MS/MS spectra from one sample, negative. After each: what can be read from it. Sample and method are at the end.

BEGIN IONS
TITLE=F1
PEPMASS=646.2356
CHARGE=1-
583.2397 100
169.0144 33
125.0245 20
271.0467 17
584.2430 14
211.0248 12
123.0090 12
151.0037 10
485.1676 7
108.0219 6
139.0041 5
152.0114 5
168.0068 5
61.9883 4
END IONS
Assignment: Level 4: C28H41NO16 | [M-H]-. Energy setting: 27.5.
Assigned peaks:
- m/z 125.0245 C6H5O3-
- m/z 169.0144 C7H5O5-
- m/z 211.0248 C9H7O6-
- m/z 271.0467 C11H11O8-
- m/z 485.1676 C22H29O12-

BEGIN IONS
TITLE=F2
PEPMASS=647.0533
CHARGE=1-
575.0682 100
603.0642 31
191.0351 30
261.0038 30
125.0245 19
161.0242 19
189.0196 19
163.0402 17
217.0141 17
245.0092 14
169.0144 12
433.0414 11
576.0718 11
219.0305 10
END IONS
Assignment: Likely formula C27H20O19 ([M-H]-, ion C27H19O19-). Estimated probability 0.98. Energy setting: 27.5.
Assigned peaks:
- m/z 125.0245 C6H5O3-
- m/z 161.0242 C9H5O3-
- m/z 163.0402 C9H7O3-
- m/z 169.0144 C7H5O5-
- m/z 191.0351 C10H7O4-
- m/z 219.0305 C11H7O5-
- m/z 433.0414 C19H13O12-
- m/z 575.0682 C25H19O16- (loss of C2O3)
- m/z 603.0642 C26H19O17- (loss of CO2)

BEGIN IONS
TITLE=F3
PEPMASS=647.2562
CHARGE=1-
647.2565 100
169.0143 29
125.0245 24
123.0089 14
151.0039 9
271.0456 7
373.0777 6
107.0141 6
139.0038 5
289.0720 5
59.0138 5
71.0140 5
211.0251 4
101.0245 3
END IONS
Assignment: Ion formula C29H43O16-; adduct and structure open. Estimated probability 0.99. Energy setting: 27.5.
Assigned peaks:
- m/z 59.0138 C2H3O2-
- m/z 71.0140 C3H3O2-
- m/z 101.0245 C4H5O3-
- m/z 125.0245 C6H5O3-
- m/z 169.0143 C7H5O5-
- m/z 211.0251 C9H7O6-
- m/z 271.0456 C11H11O8-
- m/z 289.0720 C15H13O6-
- m/z 373.0777 C15H17O11-
- m/z 647.2565 C29H43O16- precursor

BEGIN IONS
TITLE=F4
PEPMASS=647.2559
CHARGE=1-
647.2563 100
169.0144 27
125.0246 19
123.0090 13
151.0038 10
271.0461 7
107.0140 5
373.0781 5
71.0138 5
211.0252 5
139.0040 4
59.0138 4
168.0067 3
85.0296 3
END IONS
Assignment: Ion formula C29H43O16-; adduct and structure open. Estimated probability 0.99. Energy setting: 27.5.
Assigned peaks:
- m/z 59.0138 C2H3O2-
- m/z 71.0138 C3H3O2-
- m/z 85.0296 C4H5O2-
- m/z 125.0246 C6H5O3-
- m/z 168.0067 C7H4O5-•
- m/z 169.0144 C7H5O5-
- m/z 211.0252 C9H7O6-
- m/z 271.0461 C11H11O8-
- m/z 373.0781 C15H17O11-
- m/z 647.2563 C29H43O16- precursor

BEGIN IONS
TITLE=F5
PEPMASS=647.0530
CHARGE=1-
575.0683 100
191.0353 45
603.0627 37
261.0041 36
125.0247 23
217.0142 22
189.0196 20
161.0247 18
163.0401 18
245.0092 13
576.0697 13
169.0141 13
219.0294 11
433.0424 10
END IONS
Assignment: Likely formula C27H20O19 ([M-H]-, ion C27H19O19-). Estimated probability 0.99. Energy setting: 27.5.
Assigned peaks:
- m/z 125.0247 C6H5O3-
- m/z 161.0247 C9H5O3-
- m/z 163.0401 C9H7O3-
- m/z 169.0141 C7H5O5-
- m/z 191.0353 C10H7O4-
- m/z 219.0294 C11H7O5-
- m/z 433.0424 C19H13O12-
- m/z 575.0683 C25H19O16- (loss of C2O3)
- m/z 603.0627 C26H19O17- (loss of CO2)

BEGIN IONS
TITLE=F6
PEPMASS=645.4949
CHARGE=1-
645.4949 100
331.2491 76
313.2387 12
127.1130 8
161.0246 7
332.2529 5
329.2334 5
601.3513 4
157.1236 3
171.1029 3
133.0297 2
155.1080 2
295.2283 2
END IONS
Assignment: Ion formula C36H69O9-; adduct and structure open. Estimated probability 0.95. Energy setting: 27.5.
Assigned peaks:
- m/z 127.1130 C8H15O-
- m/z 157.1236 C9H17O2-
- m/z 161.0246 C9H5O3-
- m/z 313.2387 C18H33O4-
- m/z 329.2334 C18H33O5-
- m/z 331.2491 C18H35O5-
- m/z 645.4949 C36H69O9- precursor

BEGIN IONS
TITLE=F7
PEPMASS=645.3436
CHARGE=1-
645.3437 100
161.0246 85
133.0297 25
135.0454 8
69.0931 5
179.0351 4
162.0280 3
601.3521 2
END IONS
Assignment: Likely formula C39H50O8 ([M-H]-, ion C39H49O8-). Estimated probability 0.98. Energy setting: 27.5.
Assigned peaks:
- m/z 133.0297 C8H5O2-
- m/z 135.0454 C8H7O2-
- m/z 161.0246 C9H5O3-
- m/z 179.0351 C9H7O4-
- m/z 645.3437 C39H49O8- precursor

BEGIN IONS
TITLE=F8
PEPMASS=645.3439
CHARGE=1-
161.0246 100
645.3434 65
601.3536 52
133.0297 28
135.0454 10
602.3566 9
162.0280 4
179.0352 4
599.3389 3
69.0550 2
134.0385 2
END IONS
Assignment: Likely formula C39H50O8 ([M-H]-, ion C39H49O8-). Estimated probability 0.97. Energy setting: 27.5.
Assigned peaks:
- m/z 133.0297 C8H5O2-
- m/z 135.0454 C8H7O2-
- m/z 161.0246 C9H5O3-
- m/z 601.3536 C38H49O6- (loss of CO2)
- m/z 645.3434 C39H49O8- precursor

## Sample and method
Species named by the depositors: Callistemon rigidus
Instrument: Q Exactive
Title: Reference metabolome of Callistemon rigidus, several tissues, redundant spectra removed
